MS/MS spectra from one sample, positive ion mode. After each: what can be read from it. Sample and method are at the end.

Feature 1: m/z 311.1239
{"peaks": [[70.0651,100,"C4H8N+"],[71.0685,15],[84.0443,29,"C4H6NO+"],[116.0704,16,"C5H10NO2+"],[123.0441,21,"C7H7O2+"],[136.0757,48,"C8H10NO+ tyrosine immonium"],[165.0546,34,"C9H9O3+ from *C(Cc1ccc(O)cc1)C(=O)O"],[182.0812,45,"C9H12NO3+ from *NC(Cc1ccc(O)cc1)C(=O)O"],[213.1230,29,"C10H17N2O3+"],[214.1269,18]]}
Interpretation: C14H18N2O6, seen as [M+H]+; assigned to Glutamyltyrosine, NC(CCC(=O)NC(Cc1ccc(O)cc1)C(=O)O)C(=O)O. Confidence 0.94. Elutes at 1.7 min.
Chance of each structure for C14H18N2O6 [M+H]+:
Glutamyltyrosine, NC(CCC(=O)NC(Cc1ccc(O)cc1)C(=O)O)C(=O)O, p=0.94
other, p=0.06

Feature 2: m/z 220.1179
{"peaks": [[72.0444,17,"C3H6NO+"],[85.0647,10,"C5H9O+"],[90.0549,100,"C3H8NO2+"],[98.0236,16,"C4H4NO2+"],[103.0753,9,"C5H11O2+ from *C(O)C(C)(C)CO"],[116.0342,10,"C4H6NO3+ from *C(=O)NCCC(=O)O"],[124.0757,16,"C7H10NO+"],[184.0967,21,"C9H14NO3+"],[202.1072,29,"C9H16NO4+"],[220.1176,45,"C9H18NO5+ (precursor)"]]}
Interpretation: Neutral formula C9H17NO5 ([M+H]+); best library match pantothenic acid, SMILES CC(C)(CO)C(O)C(=O)NCCC(=O)O. Elutes at 1.9 min.

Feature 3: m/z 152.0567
{"peaks": [[56.0497,1,"C3H6N+"],[66.9899,1],[106.0645,1],[107.0488,2],[110.0349,9,"C4H4N3O+"],[128.0452,4],[134.0603,2],[135.0301,18,"C5H3N4O+"],[152.0566,100,"C5H6N5O+ (precursor)"]]}
Interpretation: Composition C5H6N5O+; not identified further. Confidence 1.00. Elutes at 1.6 min.

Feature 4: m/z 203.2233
{"peaks": [[58.0653,10,"C3H8N+"],[70.0652,6,"C4H8N+"],[72.0808,10,"C4H10N+"],[84.0806,28,"C5H10N+"],[86.0963,39],[112.1120,100],[128.9509,6],[129.1386,71,"C7H17N2+ from *CCCCNCCCN"],[148.9767,5],[203.2225,15,"C10H27N4+ (precursor)"]]}
Interpretation: Neutral formula C10H26N4 ([M+H]+); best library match Spermine, SMILES N(CCCN)CCCCNCCCN. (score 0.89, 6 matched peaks). Elutes at 1.6 min.

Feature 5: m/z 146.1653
{"peaks": [[58.0653,5,"C3H8N+"],[72.0808,100,"C4H10N+ from *CCCCN"],[75.0917,7,"C3H11N2+"],[84.0809,6],[112.1121,23],[118.0651,7],[123.9645,3],[129.1387,12,"C7H17N2+"],[146.1650,11,"C7H20N3+ (precursor)"]]}
Interpretation: Level 2: spermidine | C7H19N3 | [M+H]+ | NCCCCNCCCN Isomers are not excluded. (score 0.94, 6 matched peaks). Elutes at 1.8 min.

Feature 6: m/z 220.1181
{"peaks": [[57.0701,8,"C4H9+"],[72.0443,15,"C3H6NO+"],[85.0648,13,"C5H9O+"],[90.0549,100,"C3H8NO2+"],[98.0236,17,"C4H4NO2+"],[116.0343,13,"C4H6NO3+ from *C(=O)NCCC(=O)O"],[124.0757,16,"C7H10NO+"],[184.0967,18,"C9H14NO3+"],[202.1074,27,"C9H16NO4+"],[220.1176,48,"C9H18NO5+ (precursor)"]]}
Interpretation: C9H17NO5, seen as [M+H]+. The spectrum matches pantothenic acid, CC(C)(CO)C(O)C(=O)NCCC(=O)O (MSI level 2). Elutes at 1.7 min.

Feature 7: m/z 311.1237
{"peaks": [[70.0652,47],[84.0443,57,"C4H6NO+"],[119.0492,26,"C8H7O+"],[123.0441,46,"C7H7O2+"],[130.0498,14,"C5H8NO3+ from *C(=O)CCC(N)C(=O)O"],[136.0756,100,"C8H10NO+ tyrosine immonium"],[147.0439,22,"C9H7O2+"],[165.0545,82,"C9H9O3+ from *C(Cc1ccc(O)cc1)C(=O)O"],[182.0812,91,"C9H12NO3+ from *NC(Cc1ccc(O)cc1)C(=O)O"],[311.1250,22,"C14H19N2O6+ (precursor)"]]}
Interpretation: Neutral formula C14H18N2O6 ([M+H]+); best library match Glutamyltyrosine, SMILES NC(CCC(=O)NC(Cc1ccc(O)cc1)C(=O)O)C(=O)O. Elutes at 2.0 min.

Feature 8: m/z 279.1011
{"peaks": [[56.0497,21,"C3H6N+"],[61.0107,10,"C2H5S+"],[81.0697,11],[84.0444,35,"C4H6NO+"],[104.0528,35,"C4H10NS+"],[133.0317,29,"C5H9O2S+"],[149.0233,100,"C8H5O3+"],[150.0583,34,"C5H12NO2S+"],[201.0462,31,"C8H11NO3S+•"],[219.0567,43]]}
Interpretation: Formula C10H18N2O5S, ion [M+H]+. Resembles gamma-Glutamylmethionine (CSCCC(N=C(O)CCC(N)C(=O)O)C(=O)O) but not peak for peak; possibly an isomer. Elutes at 1.9 min.

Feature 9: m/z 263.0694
{"peaks": [[80.0495,21,"C5H6N+"],[84.0444,10,"C4H6NO+"],[85.0284,22,"C4H5O2+"],[114.0371,18,"C5H8NS+"],[116.0165,11,"C4H6NOS+"],[142.0321,100,"C6H8NOS+"],[160.0427,12,"C6H10NO2S+"],[170.0271,35,"C7H8NO2S+"],[245.0585,11,"C9H13N2O4S+"],[263.0693,23,"C9H15N2O5S+ (precursor)"]]}
Interpretation: Composition C9H15N2O5S+; not identified further. Likely class: Carboxylic acids and derivatives. Confidence 0.99. Elutes at 1.6 min.
Chance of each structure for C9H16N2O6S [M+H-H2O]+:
O=C(O)CCC(O)NC(CS)C(=O)NCC(=O)O (in silico), p=0.16
other, p=0.84

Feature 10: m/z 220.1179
{"peaks": [[72.0444,17,"C3H6NO+"],[85.0647,10,"C5H9O+"],[90.0549,100,"C3H8NO2+"],[98.0236,17,"C4H4NO2+"],[103.0753,9,"C5H11O2+ from *C(O)C(C)(C)CO"],[116.0341,13,"C4H6NO3+ from *C(=O)NCCC(=O)O"],[124.0757,16,"C7H10NO+"],[184.0968,20,"C9H14NO3+"],[202.1073,30,"C9H16NO4+"],[220.1177,47,"C9H18NO5+ (precursor)"]]}
Interpretation: Putatively pantothenic acid (C9H17NO5, [M+H]+): CC(C)(CO)C(O)C(=O)NCCC(=O)O Stereochemistry is not determined. Elutes at 1.9 min.

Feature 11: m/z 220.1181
{"peaks": [[72.0444,18,"C3H6NO+"],[85.0647,10,"C5H9O+"],[90.0549,100,"C3H8NO2+"],[98.0235,15,"C4H4NO2+"],[103.0754,9,"C5H11O2+ from *C(O)C(C)(C)CO"],[116.0342,13,"C4H6NO3+ from *C(=O)NCCC(=O)O"],[124.0757,19,"C7H10NO+"],[184.0965,20,"C9H14NO3+"],[202.1072,31,"C9H16NO4+"],[220.1177,53,"C9H18NO5+ (precursor)"]]}
Interpretation: [M+H]+ of pantothenic acid (C9H17NO5); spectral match. O=C(O)CCNC(=O)C(O)C(C)(C)CO No standard was run, so an isomer is possible. Elutes at 1.6 min.

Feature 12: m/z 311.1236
{"peaks": [[70.0651,28],[84.0443,66,"C4H6NO+"],[91.0543,14,"C7H7+ benzyl/tropylium"],[119.0491,30,"C8H7O+"],[123.0439,49,"C7H7O2+"],[136.0756,100,"C8H10NO+ tyrosine immonium"],[147.0441,23,"C9H7O2+"],[165.0544,76,"C9H9O3+ from *C(Cc1ccc(O)cc1)C(=O)O"],[182.0810,87,"C9H12NO3+ from *NC(Cc1ccc(O)cc1)C(=O)O"],[311.1243,16,"C14H19N2O6+ (precursor)"]]}
Interpretation: Glutamyltyrosine, C14H18N2O6, [M+H]+, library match (level 2). SMILES NC(CCC(=O)NC(Cc1ccc(O)cc1)C(=O)O)C(=O)O. Elutes at 1.9 min.

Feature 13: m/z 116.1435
{"peaks": [[70.0651,35],[72.0807,2,"C4H10N+"],[74.0964,47,"C4H12N+"],[80.9450,2],[98.0962,4],[116.1433,100,"C7H18N+ (precursor)"]]}
Interpretation: Ion C7H18N+, likely [M+H]+ of C7H17N; structure open. Confidence 0.95. Elutes at 1.7 min.
Chance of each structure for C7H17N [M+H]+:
N,N-diethylpropan-2-amine, CCN(CC)C(C)C, p=0.09
N-methyl-N-propan-2-ylpropan-2-amine, CC(C)N(C)C(C)C, p=0.08
CCCN(CC)CC, p=0.06
methanidyl(dipropyl)azanium, [CH2-][NH+](CCC)CCC, p=0.04
other, p=0.73

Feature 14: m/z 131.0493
{"peaks": [[71.9293,7],[72.9371,6],[86.0963,20],[88.1121,5],[89.9400,9],[103.0542,100,"C8H7+"],[107.9503,6],[125.9611,4]]}
Interpretation: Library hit: Cinnamic acid; C9H8O2; [M+H-H2O]+; O=C(O)C=Cc1ccccc1. A positional isomer or stereoisomer could give the same spectrum. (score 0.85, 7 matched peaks). Elutes at 1.5 min.

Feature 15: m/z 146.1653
{"peaks": [[58.0654,6,"C3H8N+"],[72.0808,100,"C4H10N+ from *CCCCN"],[75.0918,5,"C3H11N2+"],[84.0808,7],[112.1121,22],[118.0650,7],[129.1387,12,"C7H17N2+"],[146.1651,11,"C7H20N3+ (precursor)"]]}
Interpretation: Neutral formula C7H19N3 ([M+H]+); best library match spermidine, SMILES NCCCCNCCCN. No standard was run, so an isomer is possible. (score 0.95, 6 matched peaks). Elutes at 1.8 min.

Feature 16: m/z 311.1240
{"peaks": [[70.0651,100,"C4H8N+"],[84.0443,23,"C4H6NO+"],[116.0706,15,"C5H10NO2+"],[123.0438,14,"C7H7O2+"],[126.0550,12,"C6H8NO2+"],[136.0758,35,"C8H10NO+ tyrosine immonium"],[165.0546,26,"C9H9O3+ from *C(Cc1ccc(O)cc1)C(=O)O"],[182.0811,32,"C9H12NO3+ from *NC(Cc1ccc(O)cc1)C(=O)O"],[213.1233,38,"C10H17N2O3+"],[214.1272,13]]}
Interpretation: C14H18N2O6, seen as [M+H]+; assigned to Glutamyltyrosine, NC(CCC(=O)NC(Cc1ccc(O)cc1)C(=O)O)C(=O)O. Likely class: Carboxylic acids and derivatives. Confidence 0.95. Elutes at 1.6 min.
Chance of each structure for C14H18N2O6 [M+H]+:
Glutamyltyrosine, NC(CCC(=O)NC(Cc1ccc(O)cc1)C(=O)O)C(=O)O, p=0.95
other, p=0.05

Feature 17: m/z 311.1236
{"peaks": [[70.0651,100,"C4H8N+"],[84.0444,63,"C4H6NO+"],[116.0706,19,"C5H10NO2+"],[119.0494,29,"C8H7O+"],[123.0439,47,"C7H7O2+"],[136.0757,96,"C8H10NO+ tyrosine immonium"],[147.0441,18,"C9H7O2+"],[165.0545,67,"C9H9O3+ from *C(Cc1ccc(O)cc1)C(=O)O"],[182.0811,81,"C9H12NO3+ from *NC(Cc1ccc(O)cc1)C(=O)O"],[213.1235,38,"C10H17N2O3+"]]}
Interpretation: C14H18N2O6, seen as [M+H]+; assigned to Glutamyltyrosine, NC(CCC(=O)NC(Cc1ccc(O)cc1)C(=O)O)C(=O)O. Confidence 0.96. Elutes at 1.7 min.
Chance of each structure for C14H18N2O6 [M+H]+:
Glutamyltyrosine, NC(CCC(=O)NC(Cc1ccc(O)cc1)C(=O)O)C(=O)O, p=0.96
other, p=0.04

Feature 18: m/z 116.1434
{"peaks": [[70.0651,20],[72.0807,2],[74.0963,45,"C4H12N+"],[98.0964,3],[116.1433,100,"C7H18N+ (precursor)"]]}
Interpretation: Ion C7H18N+, likely [M+H]+ of C7H17N; structure open. Confidence 0.95. Elutes at 1.9 min.
Chance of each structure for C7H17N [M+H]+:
N,N-diethylpropan-2-amine, CCN(CC)C(C)C, p=0.09
N-methyl-N-propan-2-ylpropan-2-amine, CC(C)N(C)C(C)C, p=0.08
CCCN(CC)CC, p=0.06
methanidyl(dipropyl)azanium, [CH2-][NH+](CCC)CCC, p=0.04
other, p=0.73

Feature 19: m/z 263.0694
{"peaks": [[80.0493,28,"C5H6N+"],[85.0283,33,"C4H5O2+"],[97.0107,15,"C5H5S+"],[114.0375,22,"C5H8NS+"],[116.0168,13,"C4H6NOS+"],[142.0320,100,"C6H8NOS+"],[160.0428,12,"C6H10NO2S+"],[170.0269,46,"C7H8NO2S+"],[245.0590,17,"C9H13N2O4S+"],[263.0687,36,"C9H15N2O5S+ (precursor)"]]}
Interpretation: Composition C9H15N2O5S+; not identified further. Likely class: Carboxylic acids and derivatives. Confidence 0.99. Elutes at 1.6 min.
Chance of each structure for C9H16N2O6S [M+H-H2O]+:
O=C(O)CCC(O)NC(CS)C(=O)NCC(=O)O (in silico), p=0.16
other, p=0.84

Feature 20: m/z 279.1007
{"peaks": [[56.0497,23,"C3H6N+"],[61.0108,10,"C2H5S+"],[70.0652,10],[84.0443,36,"C4H6NO+"],[104.0528,31,"C4H10NS+"],[133.0316,25,"C5H9O2S+"],[149.0233,100,"C8H5O3+"],[150.0583,43,"C5H12NO2S+"],[201.0461,30,"C8H11NO3S+•"],[219.0566,39]]}
Interpretation: Tentative: gamma-Glutamylmethionine (C10H18N2O5S, [M+H]+), CSCCC(N=C(O)CCC(N)C(=O)O)C(=O)O, or a close isomer. Elutes at 1.6 min.

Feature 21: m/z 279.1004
{"peaks": [[56.0497,30,"C3H6N+"],[61.0108,12,"C2H5S+"],[67.0542,12],[84.0443,54,"C4H6NO+"],[104.0527,57,"C4H10NS+"],[133.0316,45,"C5H9O2S+"],[149.0233,100,"C8H5O3+"],[150.0582,67,"C5H12NO2S+"],[201.0463,33],[219.0565,45]]}
Interpretation: Formula C10H18N2O5S, ion [M+H]+. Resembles gamma-Glutamylmethionine (CSCCC(N=C(O)CCC(N)C(=O)O)C(=O)O) but not peak for peak; possibly an isomer. Elutes at 1.9 min.

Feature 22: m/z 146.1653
{"peaks": [[58.0654,7,"C3H8N+"],[72.0808,100,"C4H10N+ from *CCCCN"],[75.0916,5,"C3H11N2+"],[84.0807,7],[112.1121,24],[118.0651,5],[129.1385,12,"C7H17N2+"],[146.1653,9,"C7H20N3+ (precursor)"]]}
Interpretation: Neutral formula C7H19N3 ([M+H]+); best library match spermidine, SMILES N(CCCN)CCCCN. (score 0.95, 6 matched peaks). Elutes at 1.7 min.

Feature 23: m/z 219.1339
{"peaks": [[60.0445,100,"C2H6NO+"],[70.0648,4,"C4H8N+"],[86.0964,79,"C5H12N+"],[90.0548,9,"C3H8NO2+"],[118.1444,5],[132.1019,57,"C6H14NO2+"],[173.1284,42,"C8H17N2O2+"],[201.1243,8],[203.1425,9],[219.1340,24,"C9H19N2O4+ (precursor)"]]}
Interpretation: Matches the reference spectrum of Serylleucine. Formula C9H18N2O4, ion [M+H]+, structure C(=O)(O)C(CC(C)C)NC(=O)C(N)CO. A positional isomer or stereoisomer could give the same spectrum. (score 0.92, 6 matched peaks). Elutes at 2.0 min.

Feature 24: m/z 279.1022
{"peaks": [[56.0497,37,"C3H6N+"],[61.0108,19,"C2H5S+"],[84.0443,76,"C4H6NO+"],[104.0528,72,"C4H10NS+"],[130.0500,14,"C5H8NO3+"],[133.0316,57,"C5H9O2S+"],[149.0233,75,"C8H5O3+"],[150.0582,100,"C5H12NO2S+"],[201.0461,22,"C8H11NO3S+•"],[219.0564,30]]}
Interpretation: [M+H]+ of C10H18N2O5S. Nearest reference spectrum gamma-Glutamylmethionine, CSCCC(N=C(O)CCC(N)C(=O)O)C(=O)O; the fit is partial, so an isomer is as likely. Elutes at 1.7 min.

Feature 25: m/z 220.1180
{"peaks": [[72.0444,18,"C3H6NO+"],[85.0647,10,"C5H9O+"],[90.0549,100,"C3H8NO2+"],[98.0236,18,"C4H4NO2+"],[103.0753,9,"C5H11O2+ from *C(O)C(C)(C)CO"],[116.0342,12,"C4H6NO3+ from *C(=O)NCCC(=O)O"],[124.0757,17,"C7H10NO+"],[184.0967,20,"C9H14NO3+"],[202.1073,31,"C9H16NO4+"],[220.1177,48,"C9H18NO5+ (precursor)"]]}
Interpretation: Neutral formula C9H17NO5 ([M+H]+); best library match pantothenic acid, SMILES CC(C)(CO)C(O)C(=O)NCCC(=O)O. Elutes at 1.8 min.

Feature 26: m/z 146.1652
{"peaks": [[58.0652,6,"C3H8N+"],[72.0807,100,"C4H10N+ from *CCCCN"],[75.0916,7,"C3H11N2+"],[84.0808,6],[112.1119,24],[118.0652,6],[129.1385,11,"C7H17N2+"],[146.1650,12,"C7H20N3+ (precursor)"]]}
Interpretation: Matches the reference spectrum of spermidine. Formula C7H19N3, ion [M+H]+, structure NCCCCNCCCN. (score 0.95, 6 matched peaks). Elutes at 1.9 min.

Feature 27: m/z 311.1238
{"peaks": [[70.0651,82],[84.0443,65,"C4H6NO+"],[119.0492,31,"C8H7O+"],[123.0439,52,"C7H7O2+"],[136.0757,93,"C8H10NO+"],[147.0443,21,"C9H7O2+"],[165.0546,75,"C9H9O3+"],[182.0811,100,"C9H12NO3+"],[213.1233,33],[311.1242,20,"C14H19N2O6+ (precursor)"]]}
Interpretation: Level 3: C14H18N2O6 | [M+H]+ | Glutamyltyrosine or isomer | Oc1ccc(CC(NC(=O)CCC(N)C(=O)O)C(=O)O)cc1. Elutes at 1.8 min.

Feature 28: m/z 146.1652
{"peaks": [[58.0652,7,"C3H8N+"],[72.0807,100,"C4H10N+ from *CCCCN"],[75.0918,6,"C3H11N2+"],[84.0807,6],[112.1120,23],[118.0649,8],[129.1386,11,"C7H17N2+"],[146.1649,9,"C7H20N3+ (precursor)"]]}
Interpretation: [M+H]+, C7H19N3, NCCCCNCCCN, spermidine [level 2] Regioisomers cannot be ruled out by MS2. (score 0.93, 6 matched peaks). Elutes at 2.0 min.

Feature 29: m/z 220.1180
{"peaks": [[72.0444,18,"C3H6NO+"],[85.0647,12,"C5H9O+"],[90.0549,100,"C3H8NO2+"],[98.0236,20,"C4H4NO2+"],[103.0753,9,"C5H11O2+ from *C(O)C(C)(C)CO"],[116.0342,13,"C4H6NO3+ from *C(=O)NCCC(=O)O"],[124.0756,17,"C7H10NO+"],[184.0967,19,"C9H14NO3+"],[202.1071,32,"C9H16NO4+"],[220.1176,55,"C9H18NO5+ (precursor)"]]}
Interpretation: [M+H]+ of pantothenic acid (C9H17NO5); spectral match. CC(C)(CO)C(O)C(=O)NCCC(=O)O. Elutes at 1.6 min.

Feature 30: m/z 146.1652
{"peaks": [[58.0654,6,"C3H8N+"],[72.0807,100,"C4H10N+ from *CCCCN"],[75.0917,6,"C3H11N2+"],[84.0807,7],[112.1121,24],[118.0650,6],[129.1385,13,"C7H17N2+"],[146.1650,13,"C7H20N3+ (precursor)"]]}
Interpretation: Neutral formula C7H19N3 ([M+H]+); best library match spermidine, SMILES C(CCN)NCCCCN. Isomers are not excluded. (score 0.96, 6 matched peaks). Elutes at 1.6 min.

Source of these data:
Organism: Mus musculus
Mass spectrometer: Q Exactive
Study: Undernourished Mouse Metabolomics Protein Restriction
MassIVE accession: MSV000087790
